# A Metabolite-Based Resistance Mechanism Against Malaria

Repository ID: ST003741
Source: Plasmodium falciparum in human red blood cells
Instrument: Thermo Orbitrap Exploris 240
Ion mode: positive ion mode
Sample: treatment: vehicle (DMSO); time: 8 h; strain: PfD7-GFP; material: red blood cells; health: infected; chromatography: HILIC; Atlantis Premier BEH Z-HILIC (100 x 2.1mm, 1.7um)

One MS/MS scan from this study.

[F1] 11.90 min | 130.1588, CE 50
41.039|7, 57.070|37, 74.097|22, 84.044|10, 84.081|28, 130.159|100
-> Ion formula C8H20N+; adduct and structure open. Class: Organonitrogen compounds.
Fragment ions: 130.159 precursor; 74.097 C4H12N+ (C4H8 lost); 57.070 C4H9+ (C4H11N lost); 41.039 C3H5+ (C5H15N lost)
